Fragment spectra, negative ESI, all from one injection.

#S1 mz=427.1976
strong (>30%): 59.0139 [C2H3O2-]
medium (5-30%): 71.0139 [C3H3O2-] 73.0294 [C3H5O2-] 85.0297 [C4H5O2-] 101.0245 [C4H5O3-] 113.0243 [C5H5O3-] 163.1132 [C11H15O-] 181.1237 [C11H17O2-] 190.1002 205.1239 [C13H17O2-]
weak (<5%): 57.0345 69.0347 83.0139 87.0087 89.0246 99.0088 187.1134 189.1283
Assignment: C21H31O9-; most likely C21H32O9 as [M-H]-. No structure assigned. Likely class: Prenol lipids. Estimated probability 0.95. CE 27.5.

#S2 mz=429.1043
strong (>30%): 113.0247 [C5H5O3-] 267.0721 [C9H15O9-] 429.1032 [precursor]
medium (5-30%): 59.0139 [C2H3O2-] 71.0139 [C3H3O2-] 75.0088 [C2H3O3-] 85.0296 [C4H5O2-] 87.0089 [C3H3O3-] 89.0246 [C3H5O3-] 99.0090 [C4H3O3-] 133.0299 [C8H5O2-] 135.0455 [C8H7O2-] 161.0246 [C9H5O3-] 179.0353 [C9H7O4-] 249.0607 268.0755
weak (<5%): 72.9931 95.0140 [C5H3O2-]
Assignment: Composition C18H21O12-; not identified further. Likely class: Organooxygen compounds. Estimated probability 1.00. CE 27.5.

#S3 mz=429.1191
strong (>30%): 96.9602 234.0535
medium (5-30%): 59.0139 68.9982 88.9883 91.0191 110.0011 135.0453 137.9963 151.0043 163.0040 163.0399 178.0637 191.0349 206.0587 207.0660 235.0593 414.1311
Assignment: No confident match or formula. CE 27.5.

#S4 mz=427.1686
strong (>30%): 59.0139 [C2H3O2-] 119.0505 [C8H7O-] 391.1918 [C25H27O4-]
medium (5-30%): 59.0164 226.1600 229.0067 [C13H6ClO2-] 273.8458
Assignment: Composition C25H28ClO4-; not identified further. Estimated probability 0.97. CE 27.5.

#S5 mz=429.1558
strong (>30%): 234.0535 [C12H10O5-•] 429.1557 [precursor]
medium (5-30%): 59.0139 [C2H3O2-] 68.9983 [C3HO2-] 91.0191 96.9602 110.0011 137.9961 151.0039 163.0039 163.0404 [C9H7O3-] 178.0638 [C10H10O3-•] 191.0351 [C10H7O4-] 206.0585 [C11H10O4-•] 207.0660 [C11H11O4-] 235.0592 414.1325 [C22H22O8-•]
weak (<5%): 178.9987
Assignment: C23H25O8-; most likely C23H26O8 as [M-H]-. No structure assigned. Estimated probability 0.98. CE 27.5.

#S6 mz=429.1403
strong (>30%): 59.0139 [C2H3O2-] 135.0818 179.0716 [C10H11O3-] 249.0617 [C9H13O8-] 429.1411 [precursor]
medium (5-30%): 57.0345 [C3H5O-] 71.0139 [C3H3O2-] 72.9932 [C2HO3-] 73.0295 [C3H5O2-] 75.0088 [C2H3O3-] 85.0296 [C4H5O2-] 87.0089 [C3H3O3-] 89.0247 [C3H5O3-] 95.0139 [C5H3O2-] 99.0090 [C4H3O3-] 113.0246 [C5H5O3-] 231.0506 [C9H11O7-] 393.1758
Assignment: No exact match. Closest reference: 6-(3-benzoyloxy-2-hydroxypropoxy)-3,4,5-trihydroxyoxane-2-carboxylic acid, O=C(OCC(O)COC1OC(C(=O)O)C(O)C(O)C1O)c1ccccc1 ([M-H]- 371.0984), shifted by +58.0419 (+C3H6O). So [M-H]- of C19H26O11. The link is tentative. CE 27.5.

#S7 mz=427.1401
strong (>30%): 369.0984 [C20H17O7-] 412.1165 [C22H20O8-•] 427.1398 [precursor]
medium (5-30%): 283.0247 311.0202 354.0747 [C19H14O7-•] 370.1015 397.0929 [C21H17O8-]
weak (<5%): 153.0561 [C8H9O3-] 163.0401 [C9H7O3-] 205.0505 [C11H9O4-] 232.0378 233.0455 [C12H9O5-] 299.0197 326.0790 382.0698 398.0968 413.1204
Assignment: C23H23O8-; most likely C23H24O8 as [M-H]-. No structure assigned. Estimated probability 0.99. CE 27.5.

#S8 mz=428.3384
strong (>30%): 74.0248 [C2H4NO2-] 116.0355 [C4H6NO3-]
medium (5-30%): 428.3381 [precursor]
weak (<5%): 59.0138 72.0456 75.0283 142.0510 410.3271
Assignment: Composition C24H46NO5-; not identified further. Estimated probability 0.96. CE 27.5.

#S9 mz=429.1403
strong (>30%): 59.0139 [C2H3O2-] 135.0818 179.0716 [C10H11O3-] 249.0617 [C9H13O8-] 429.1411 [precursor]
medium (5-30%): 57.0345 [C3H5O-] 71.0139 [C3H3O2-] 72.9932 [C2HO3-] 73.0295 [C3H5O2-] 75.0088 [C2H3O3-] 85.0296 [C4H5O2-] 87.0089 [C3H3O3-] 89.0247 [C3H5O3-] 95.0139 [C5H3O2-] 99.0090 [C4H3O3-] 113.0246 [C5H5O3-] 231.0506 [C9H11O7-] 393.1758
Assignment: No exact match. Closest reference: 6-(3-benzoyloxy-2-hydroxypropoxy)-3,4,5-trihydroxyoxane-2-carboxylic acid, O=C(OCC(O)COC1OC(C(=O)O)C(O)C(O)C1O)c1ccccc1 ([M-H]- 371.0984), shifted by +58.0419 (+C3H6O). Ion C19H25O11-, neutral C19H26O11. Treat the relationship as a lead only. CE 27.5.

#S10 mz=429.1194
strong (>30%): 301.0356 [C15H9O7-] 429.1192 [precursor]
medium (5-30%): 255.0302 272.0329 [C14H8O6-•] 273.0406 [C14H9O6-] 286.0125 299.0200 300.0280 [C15H8O7-•] 315.0513 [C16H11O7-] 329.0305 [C16H9O8-] 343.0464 [C17H11O8-] 344.0536 [C17H12O8-•] 348.0484 359.0777 [C18H15O8-] 376.0434 414.0957
weak (<5%): 302.0396 316.0573
Assignment: C22H21O9-; most likely C22H22O9 as [M-H]-. No structure assigned. Estimated probability 0.99. CE 27.5.

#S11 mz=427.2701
strong (>30%): 59.0139 [C2H3O2-]
medium (5-30%): 293.2127 [C18H29O3-] 339.1613
weak (<5%): 91.0401 114.9929 135.0079 135.8885 148.0529 244.7345 247.9052 248.0314 254.3006 255.0662 294.2147 333.0339 409.2001
Assignment: Composition C23H39O7-; not identified further. Estimated probability 1.00. CE 27.5.

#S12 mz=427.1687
strong (>30%): 119.0504 [C8H7O-] 391.1922 [C25H27O4-]
medium (5-30%): 59.0139 [C2H3O2-] 271.1341 [C17H19O3-] 275.1983 289.1465 337.2361 381.2254 392.1952 424.9959
weak (<5%): 54.9239 128.9000 143.9581
Assignment: Composition C25H28ClO4-; not identified further. Estimated probability 0.97. CE 27.5.

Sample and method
Species named by the depositors: Rhynchosia volubilis
Instrument: Q Exactive
Dataset: Reference metabolome of Rhynchosia volubilis, several tissues, redundant spectra removed
